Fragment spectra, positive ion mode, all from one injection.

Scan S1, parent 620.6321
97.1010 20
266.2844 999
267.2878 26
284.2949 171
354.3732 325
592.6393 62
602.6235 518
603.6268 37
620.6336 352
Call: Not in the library, but it fragments like Cer 40:1;O2 offset by -1.9793 = +CH2 -O. Ion C41H82NO2+, neutral C41H81NO2. The formula is firmer than the structure. Retention 3900 s.
Fragment ions: 97.1010: C7H13+ | 266.2844: C18H36N+ | 284.2949: C18H38NO+ | 354.3732: C23H48NO+ | 602.6235: C41H80NO+ (H2O lost) | 620.6336: C41H82NO2+ precursor

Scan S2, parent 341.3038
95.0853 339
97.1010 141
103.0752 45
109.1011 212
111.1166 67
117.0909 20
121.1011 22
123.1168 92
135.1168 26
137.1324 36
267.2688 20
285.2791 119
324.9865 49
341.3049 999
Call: Ion formula C21H41O3+; adduct and structure open. Likely class: Glycerolipids. Retention 3912 s.
Fragment ions: 95.0853: C7H11+ | 97.1010: C7H13+ | 103.0752: C5H11O2+ | 109.1011: C8H13+ | 111.1166: C8H15+ | 117.0909: C6H13O2+ | 121.1011: C9H13+ | 123.1168: C9H15+ | 135.1168: C10H15+ | 137.1324: C10H17+ | 267.2688: C18H35O+ (C3H6O2 lost) | 285.2791: C18H37O2+ (C3H4O lost) | 341.3049: C21H41O3+ precursor

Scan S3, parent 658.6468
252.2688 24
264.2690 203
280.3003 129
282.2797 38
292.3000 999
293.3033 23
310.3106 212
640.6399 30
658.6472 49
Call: Ion formula C44H84NO2+; adduct and structure open. Retention 3926 s.
Fragment ions: 264.2690: C18H34N+ | 280.3003: C19H38N+ | 292.3000: C20H38N+ | 310.3106: C20H40NO+ | 658.6472: C44H84NO2+ precursor

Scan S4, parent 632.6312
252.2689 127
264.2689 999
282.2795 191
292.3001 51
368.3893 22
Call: Level 3: Cer 18:1;O2/24:0 | C42H83NO3 | [M+H-H2O]+. Double-bond positions are not determined. Retention 3929 s.
Fragment ions: 252.2689: C17H34N+ | 264.2689: C18H34N+ | 282.2795: C18H36NO+ | 292.3001: C20H38N+

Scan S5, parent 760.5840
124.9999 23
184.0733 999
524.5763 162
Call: Likely formula C42H82NO8P ([M+H]+, ion C42H83NO8P+). Likely class: Glycerophospholipids. Retention 3936 s.
Fragment ions: 184.0733: C5H15NO4P+ | 524.5763: C35H74NO+

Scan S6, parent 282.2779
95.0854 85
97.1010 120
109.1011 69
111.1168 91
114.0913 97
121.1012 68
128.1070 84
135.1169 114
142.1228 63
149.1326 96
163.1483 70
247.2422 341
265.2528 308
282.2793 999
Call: Lipid FA 18:1 amide (C18H35NO, [M+H]+), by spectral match. Double-bond position and branching are not determined. Retention 3937 s.
Fragment ions: 95.0854: C7H11+ (C11H25NO lost) | 97.1010: C7H13+ (C11H23NO lost) | 109.1011: C8H13+ (C10H23NO lost) | 111.1168: C8H15+ (C10H21NO lost) | 114.0913: C6H12NO+ (C12H24 lost) | 121.1012: C9H13+ (C9H23NO lost) | 128.1070: C7H14NO+ (C11H22 lost) | 135.1169: C10H15+ (C8H21NO lost) | 142.1228: C8H16NO+ (C10H20 lost) | 149.1326: C11H17+ (C7H19NO lost) | 247.2422: C18H31+ (H2O + NH3 lost) | 265.2528: C18H33O+ (NH3 lost) | 282.2793: C18H36NO+ precursor

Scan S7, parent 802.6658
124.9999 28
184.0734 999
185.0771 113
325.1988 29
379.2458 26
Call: Level 3: PC O-38:1 | C46H92NO7P | [M+H]+. Only the total of carbons and double bonds is known. Retention 3938 s.
Fragment ions: 184.0734: C5H15NO4P+

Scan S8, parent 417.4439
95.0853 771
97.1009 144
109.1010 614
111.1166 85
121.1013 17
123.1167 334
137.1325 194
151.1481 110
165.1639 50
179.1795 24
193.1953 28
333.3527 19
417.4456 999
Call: Ion formula C30H57+; adduct and structure open. Retention 3950 s.
Fragment ions: 95.0853: C7H11+ | 97.1009: C7H13+ | 109.1010: C8H13+ | 111.1166: C8H15+ | 123.1167: C9H15+ | 137.1325: C10H17+ | 151.1481: C11H19+ | 165.1639: C12H21+ | 417.4456: C30H57+ precursor

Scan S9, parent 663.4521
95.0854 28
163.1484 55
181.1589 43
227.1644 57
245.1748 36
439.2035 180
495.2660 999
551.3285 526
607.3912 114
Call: Tris(2,4-di-tert-butylphenyl)phosphate, C42H63O4P, [M+H]+, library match (level 2). SMILES CC(C)(C)c1ccc(OP(=O)(Oc2ccc(C(C)(C)C)cc2C(C)(C)C)Oc2ccc(C(C)(C)C)cc2C(C)(C)C)c(C(C)(C)C)c1. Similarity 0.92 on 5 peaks. Retention 3989 s.
Fragment ions: 439.2035: C26H32O4P+ | 495.2660: C30H40O4P+ (C12H24 lost) | 551.3285: C34H48O4P+ (C8H16 lost) | 607.3912: C38H56O4P+ (C4H8 lost)

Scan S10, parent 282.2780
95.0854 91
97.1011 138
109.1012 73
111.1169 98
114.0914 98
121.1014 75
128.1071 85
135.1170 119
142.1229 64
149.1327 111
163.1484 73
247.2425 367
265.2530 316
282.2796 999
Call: Lipid FA 18:1 amide (C18H35NO, [M+H]+), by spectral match. The chain is known only by its carbons and double bonds. Retention 3999 s.
Fragment ions: 95.0854: C7H11+ (C11H25NO lost) | 97.1011: C7H13+ (C11H23NO lost) | 109.1012: C8H13+ (C10H23NO lost) | 111.1169: C8H15+ (C10H21NO lost) | 114.0914: C6H12NO+ (C12H24 lost) | 121.1014: C9H13+ (C9H23NO lost) | 128.1071: C7H14NO+ (C11H22 lost) | 135.1170: C10H15+ (C8H21NO lost) | 142.1229: C8H16NO+ (C10H20 lost) | 149.1327: C11H17+ (C7H19NO lost) | 247.2425: C18H31+ (H2O + NH3 lost) | 265.2530: C18H33O+ (NH3 lost) | 282.2796: C18H36NO+ precursor

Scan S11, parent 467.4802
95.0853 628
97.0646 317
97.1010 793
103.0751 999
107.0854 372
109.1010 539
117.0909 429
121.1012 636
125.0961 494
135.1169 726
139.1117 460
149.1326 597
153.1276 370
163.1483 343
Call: Best ion formula, uncertain: C31H63O2+. Likely class: Fatty Acyls. Retention 4000 s.
Fragment ions: 95.0853: C7H11+ | 97.0646: C6H9O+ | 97.1010: C7H13+ | 103.0751: C5H11O2+ | 107.0854: C8H11+ | 109.1010: C8H13+ | 117.0909: C6H13O2+ | 121.1012: C9H13+ | 125.0961: C8H13O+ | 135.1169: C10H15+ | 139.1117: C9H15O+ | 149.1326: C11H17+ | 153.1276: C10H17O+ | 163.1483: C12H19+

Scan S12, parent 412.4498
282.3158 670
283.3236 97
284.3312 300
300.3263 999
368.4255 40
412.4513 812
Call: Likely formula C27H58NO ([M]+, ion C27H58NO+). Likely class: Organonitrogen compounds. Retention 4008 s.
Fragment ions: 282.3158: C19H40N+ (C8H18O lost) | 284.3312: C19H42N+ (C8H16O lost) | 300.3263: C19H42NO+ (C8H16 lost) | 412.4513: C27H58NO+ precursor

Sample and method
Source: Homo sapiens
Mass spectrometer: LTQ Orbitrap Velos
Preparation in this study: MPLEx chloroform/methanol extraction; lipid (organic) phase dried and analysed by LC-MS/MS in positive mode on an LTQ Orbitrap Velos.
Sample: treatment: MERS-CoV expressing RFP infection; method: lipidomics, positive mode; time: 18 hours; material: Calu-3 2B4 cells
Title: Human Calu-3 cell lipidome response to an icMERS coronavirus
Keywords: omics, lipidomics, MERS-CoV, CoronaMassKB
